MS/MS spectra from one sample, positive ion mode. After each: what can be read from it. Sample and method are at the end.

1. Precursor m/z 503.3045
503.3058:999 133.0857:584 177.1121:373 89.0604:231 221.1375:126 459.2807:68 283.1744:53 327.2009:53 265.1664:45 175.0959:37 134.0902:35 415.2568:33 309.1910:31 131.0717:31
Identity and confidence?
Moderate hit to undecaethylene glycol, OCCOCCOCCOCCOCCOCCOCCOCCOCCOCCOCCO; C22H46O12 as [M+H]+. The formula is firmer than the structure. Compound class: Organic oxygen compounds / Organooxygen compounds. Elutes at 167 s.
Fragment ions: 89.0604 C4H9O2+ | 131.0717 C6H11O3+ | 133.0857 C6H13O3+ | 175.0959 C8H15O4+ | 177.1121 C8H17O4+ | 221.1375 C10H21O5+ | 265.1664 C12H25O6+ | 283.1744 C12H27O7+ | 327.2009 C14H31O8+ loss of C8H16O4 | 459.2807 C20H43O11+ loss of C2H4O | 503.3058 precursor

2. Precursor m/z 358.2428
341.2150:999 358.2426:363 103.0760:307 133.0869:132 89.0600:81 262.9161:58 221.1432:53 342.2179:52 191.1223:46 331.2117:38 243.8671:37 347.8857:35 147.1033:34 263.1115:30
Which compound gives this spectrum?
Ion formula C15H36NO8+; adduct and structure open. Another ion of the same compound would help confirm this. Estimated probability 0.91. Elutes at 158 s.
Fragment ions: 89.0600 C4H9O2+ | 103.0760 C5H11O2+ | 133.0869 C6H13O3+ | 341.2150 C15H33O8+ loss of NH3 | 358.2426 precursor

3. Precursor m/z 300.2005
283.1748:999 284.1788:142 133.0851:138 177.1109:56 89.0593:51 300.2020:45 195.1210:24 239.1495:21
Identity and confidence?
Hexaethylene glycol, OCCOCCOCCOCCOCCOCCO; C12H26O7, [M+NH4]+. No standard was run. Class: Organooxygen compounds. Estimated probability 0.96. Elutes at 126 s.
Fragment ions: 89.0593 C4H9O2+ (*CCOCCO) | 133.0851 C6H13O3+ (*CCOCCOCCO) | 283.1748 C12H27O7+ loss of NH3 | 300.2020 precursor
Ranked candidates for C12H26O7 [M+NH4]+: Hexaethylene glycol, OCCOCCOCCOCCOCCOCCO: 0.96 | none of these: 0.04

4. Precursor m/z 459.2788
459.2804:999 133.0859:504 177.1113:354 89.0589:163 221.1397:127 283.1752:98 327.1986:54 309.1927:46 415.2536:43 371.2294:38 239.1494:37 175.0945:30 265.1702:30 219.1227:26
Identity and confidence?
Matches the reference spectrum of decaethylene glycol. Formula C20H42O11, ion [M+H]+, structure OCCOCCOCCOCCOCCOCCOCCOCCOCCOCCO. Elutes at 162 s.
Fragment ions: 89.0589 C4H9O2+ (*CCOCCO) | 133.0859 C6H13O3+ (*CCOCCOCCO) | 177.1113 C8H17O4+ (*CCOCCOCCOCCO) | 219.1227 C10H19O5+ | 221.1397 C10H21O5+ (*CCOCCOCCOCCOCCO) | 239.1494 C10H23O6+ (*OCCOCCOCCOCCOCCO) | 283.1752 C12H27O7+ (*OCCOCCOCCOCCOCCOCCO) | 309.1927 C14H29O7+ (*CCOCCOCCOCCOCCOCCOCCO) | 327.1986 C14H31O8+ (*OCCOCCOCCOCCOCCOCCOCCO) | 371.2294 C16H35O9+ (*OCCOCCOCCOCCOCCOCCOCCOCCO) | 415.2536 C18H39O10+ loss of C2H4O | 459.2804 precursor

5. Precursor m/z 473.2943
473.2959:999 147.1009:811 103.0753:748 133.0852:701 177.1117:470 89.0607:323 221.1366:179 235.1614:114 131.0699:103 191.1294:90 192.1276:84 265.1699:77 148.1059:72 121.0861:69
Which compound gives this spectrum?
Ion formula C21H45O11+; adduct and structure open. Class: Organooxygen compounds. Estimated probability 1.00. Elutes at 178 s.
Fragment ions: 89.0607 C4H9O2+ | 103.0753 C5H11O2+ | 121.0861 C5H13O3+ | 131.0699 C6H11O3+ | 133.0852 C6H13O3+ | 147.1009 C7H15O3+ | 177.1117 C8H17O4+ | 191.1294 C9H19O4+ | 221.1366 C10H21O5+ | 473.2959 precursor

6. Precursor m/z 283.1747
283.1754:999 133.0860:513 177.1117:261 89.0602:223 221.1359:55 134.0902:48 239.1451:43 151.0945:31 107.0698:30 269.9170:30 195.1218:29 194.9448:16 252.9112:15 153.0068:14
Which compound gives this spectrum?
Hexaethylene glycol, OCCOCCOCCOCCOCCOCCO; C12H26O7, [M+H]+. No standard was run. Class: Organooxygen compounds. Estimated probability 0.94. Elutes at 125 s.
Fragment ions: 89.0602 C4H9O2+ (*CCOCCO) | 107.0698 C4H11O3+ (*OCCOCCO) | 133.0860 C6H13O3+ (*CCOCCOCCO) | 177.1117 C8H17O4+ (*CCOCCOCCOCCO) | 195.1218 C8H19O5+ (*OCCOCCOCCOCCO) | 221.1359 C10H21O5+ (*CCOCCOCCOCCOCCO) | 283.1754 precursor
Ranked candidates for C12H26O7 [M+H]+: Hexaethylene glycol, OCCOCCOCCOCCOCCOCCO: 0.94 | none of these: 0.06

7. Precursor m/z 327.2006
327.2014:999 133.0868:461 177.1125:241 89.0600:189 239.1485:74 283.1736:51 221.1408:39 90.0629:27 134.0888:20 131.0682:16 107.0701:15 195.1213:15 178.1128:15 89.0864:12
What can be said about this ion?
Ion formula C14H31O8+; adduct and structure open. Estimated probability 1.00. Elutes at 140 s.
Fragment ions: 89.0600 C4H9O2+ | 133.0868 C6H13O3+ loss of C8H18O5 | 177.1125 C8H17O4+ loss of C6H14O4 | 221.1408 C10H21O5+ loss of C4H10O3 | 239.1485 C10H23O6+ loss of C4H8O2 | 283.1736 C12H27O7+ loss of C2H4O | 327.2014 precursor

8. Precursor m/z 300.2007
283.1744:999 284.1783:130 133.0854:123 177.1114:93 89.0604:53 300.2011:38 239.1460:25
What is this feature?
Hexaethylene glycol, OCCOCCOCCOCCOCCOCCO; C12H26O7, [M+NH4]+. No standard was run. Class: Organooxygen compounds. Estimated probability 0.96. Elutes at 127 s.
Fragment ions: 89.0604 C4H9O2+ (*CCOCCO) | 133.0854 C6H13O3+ (*CCOCCOCCO) | 283.1744 C12H27O7+ loss of NH3 | 300.2011 precursor
Ranked candidates for C12H26O7 [M+NH4]+: Hexaethylene glycol, OCCOCCOCCOCCOCCOCCO: 0.96 | none of these: 0.04

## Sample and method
Organism or sample type: Homo sapiens
MS platform: maXis
Run details: clinical group: healthy; method: C18 reverse phase, ESI positive, maXis; material: facial skin swab; extract: ethanol-water 1:1
Dataset: Shiseido skin samples
Tags: skin, beauty products
Repository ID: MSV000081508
